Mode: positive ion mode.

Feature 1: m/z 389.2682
{353.2475, 1000 (C24H33O2+); 371.2580, 786 (C24H35O3+); 335.2370, 553 (C24H31O+); 354.2509, 288; 372.2616, 233; 149.0235, 192 (C8H5O3+); 229.1588, 177 (C16H21O+); 336.2404, 168; 211.1482, 107 (C16H19+); 243.1742, 103 (C17H23O+); 245.1539, 95 (C16H21O2+); 259.1694, 93 (C17H23O2+); 317.2262, 83 (C24H29+); 159.1169, 82 (C12H15+)}
ID: The ion is C24H37O4+. Likely class: Steroids and steroid derivatives. Elutes at 546 s.

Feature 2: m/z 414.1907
{213.1276, 1000 (C15H17O+); 265.1224, 660 (C18H17O2+); 336.1598, 517 (C21H22NO3+); 185.1329, 505 (C14H17+); 239.1068, 330 (C16H15O2+); 237.1273, 326 (C17H17O+); 263.1066, 281 (C18H15O2+); 318.1493, 260 (C21H20NO2+); 354.1699, 231 (C21H24NO4+); 241.1225, 218 (C16H17O2+); 253.1223, 217 (C17H17O2+); 211.1120, 210 (C15H15O+); 170.0448, 208 (C7H8NO4+); 293.1538, 206 (C20H21O2+)}
ID: The ion is C23H28NO6+. Elutes at 546 s.
Ranked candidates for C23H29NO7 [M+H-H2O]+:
- Fusarin F, CC=C(C=C(C)C=C(C)C=CC=C(C)C(=O)C1(O)C(=O)NC2(CCO)OC21)C(=O)OC 10%
- something else 90%

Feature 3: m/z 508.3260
{412.2846, 1000 (C26H38NO3+); 337.2527, 993; 319.2423, 579; 117.0550, 537 (C5H9O3+); 227.1432, 349 (C16H19O+); 413.2881, 340; 76.0403, 299 (C2H6NO2+); 338.2560, 297; 209.1333, 287 (C16H17+); 158.0814, 250 (C7H12NO3+); 213.1640, 186 (C16H21+); 320.2459, 166; 227.1783, 132; 209.1169, 130}
ID: Ion C28H46NO7+, likely [M+H]+ of C28H45NO7; structure open. Likely class: Steroids and steroid derivatives. Elutes at 552 s.

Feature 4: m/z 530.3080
{470.2875, 1000 (C26H41NNaO5+); 530.3090, 976 (C28H45NNaO7+ precursor); 471.2909, 306; 100.1128, 96 (C6H14N+); 165.0548, 47 (C9H9O3+); 472.2932, 41; 452.2761, 29; 395.2547, 27; 186.2218, 21; 318.1490, 19; 415.2935, 16; 185.1316, 11; 213.1269, 10}
ID: Ion C28H45NNaO7+, likely [M+Na]+ of C28H45NO7; structure open. Likely class: Steroids and steroid derivatives. Elutes at 552 s.

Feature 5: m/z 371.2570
{371.2581, 1000 (C24H35O3+ precursor); 353.2476, 371 (C24H33O2+); 335.2371, 137 (C24H31O+); 354.2506, 102; 355.2626, 56; 259.1699, 51 (C17H23O2+); 245.1540, 47 (C16H21O2+); 229.1589, 39 (C16H21O+); 336.2403, 36; 159.1171, 34 (C12H15+); 101.0604, 33 (C5H9O2+); 211.1485, 32 (C16H19+); 301.2150, 29; 145.1013, 28 (C11H13+)}
ID: The ion is C24H35O3+. Likely class: Steroids and steroid derivatives. Possibly formed in the source. Elutes at 556 s.

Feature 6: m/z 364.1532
{263.1067, 1000 (C18H15O2+); 306.1490, 608 (C20H20NO2+); 334.1437, 345 (C21H20NO3+); 264.1106, 210; 165.0912, 203 (C10H13O2+); 364.1540, 179 (C22H22NO4+ precursor); 336.1595, 150 (C21H22NO3+); 288.1382, 139 (C20H18NO+); 318.1495, 131 (C21H20NO2+); 278.1541, 70 (C19H20NO+); 290.1547, 64 (C20H20NO+); 263.1411, 63; 346.1427, 59; 139.0756, 57 (C8H11O2+)}
ID: The ion is C22H22NO4+. Elutes at 556 s.

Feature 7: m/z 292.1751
{115.0758, 1000 (C6H11O2+); 217.0861, 804; 73.0658, 516 (C4H9O+); 143.0706, 260 (C7H11O3+); 133.0864, 245 (C6H13O3+); 218.0894, 145; 116.0792, 72; 265.1223, 70; 189.0912, 65 (C12H13O2+); 101.0604, 65 (C5H9O2+); 129.0551, 53 (C6H9O3+); 249.1118, 51; 215.1278, 38; 61.0295, 33}
ID: Ion C13H26NO6+, likely [M+NH4]+ of C13H22O6; structure open. Elutes at 558 s.

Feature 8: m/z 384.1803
{306.1491, 1000 (C20H20NO2+); 185.1329, 583 (C14H17+); 334.1439, 536 (C21H20NO3+); 288.1382, 508 (C20H18NO+); 213.1278, 427 (C15H17O+); 239.1067, 357 (C16H15O2+); 278.1540, 345 (C19H20NO+); 324.1597, 311 (C20H22NO3+); 263.1069, 271 (C18H15O2+); 245.1329, 249 (C19H17+); 211.1120, 237 (C15H15O+); 307.1569, 220 (C20H21NO2+•); 265.1233, 210 (C18H17O2+); 253.1225, 205 (C17H17O2+)}
ID: The ion is C22H26NO5+. Elutes at 559 s.

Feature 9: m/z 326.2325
{86.0972, 1000 (C5H12N+); 132.1023, 591 (C6H14NO2+); 128.1074, 524 (C7H14NO+); 153.1274, 354 (C10H17O+); 280.2271, 196 (C17H30NO2+); 151.1118, 126 (C10H15O+); 156.1020, 71 (C8H14NO2+); 149.1326, 57 (C11H17+); 87.1005, 55; 129.1109, 41; 154.1308, 39; 281.2304, 39; 133.1063, 36; 262.2163, 33}
ID: The ion is C18H32NO4+. Likely class: Carboxylic acids and derivatives. Elutes at 561 s.

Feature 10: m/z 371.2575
{371.2577, 1000 (C24H35O3+ precursor); 353.2473, 371 (C24H33O2+); 355.2630, 304; 335.2371, 137 (C24H31O+); 354.2507, 107; 101.0604, 81 (C5H9O2+); 245.1535, 63 (C16H21O2+); 135.0807, 60 (C9H11O+); 353.1780, 57; 259.1691, 56 (C17H23O2+); 229.1586, 51 (C16H21O+); 159.1169, 51 (C12H15+); 157.1013, 49 (C12H13+); 95.0864, 47 (C7H11+)}
ID: The ion is C24H35O3+. Likely class: Steroids and steroid derivatives. Elutes at 566 s.

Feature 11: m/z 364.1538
{263.1066, 1000 (C18H15O2+); 306.1490, 800 (C20H20NO2+); 334.1441, 455 (C21H20NO3+); 165.0913, 400 (C10H13O2+); 318.1492, 330 (C21H20NO2+); 364.1537, 326 (C22H22NO4+ precursor); 336.1595, 249 (C21H22NO3+); 239.1074, 211 (C16H15O2+); 288.1382, 209 (C20H18NO+); 264.1096, 207; 299.1636, 196; 143.0706, 190 (C7H11O3+); 338.1746, 161; 211.1119, 161 (C15H15O+)}
ID: Best ion formula, uncertain: C22H22NO4+. Elutes at 566 s.

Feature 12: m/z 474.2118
{196.0608, 1000 (C9H10NO4+); 256.0815, 859 (C11H14NO6+); 214.0712, 598 (C9H12NO5+); 472.3028, 518; 173.0962, 361 (C12H13O+); 135.0809, 302 (C9H11O+); 185.1326, 147 (C14H17+); 238.0714, 127 (C11H12NO5+); 257.0850, 109; 336.1592, 103 (C21H22NO3+); 73.0658, 100 (C4H9O+); 213.1273, 98 (C15H17O+); 126.0552, 87 (C6H8NO2+); 318.1497, 86}
ID: Ion C25H32NO8+, likely [M+H]+ of C25H31NO8; structure open. Elutes at 568 s.

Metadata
Organism or sample type: Fusarium fujikuroi
Mass spectrometer: Q Exactive
Material: culture extract
Medium: low-nitrogen ICI medium (6 mM NH4NO3)
Treatment: conditioned medium of R. solanacearum ΔrmyA mutant (no ralsolamycin)
Title: Fusarium
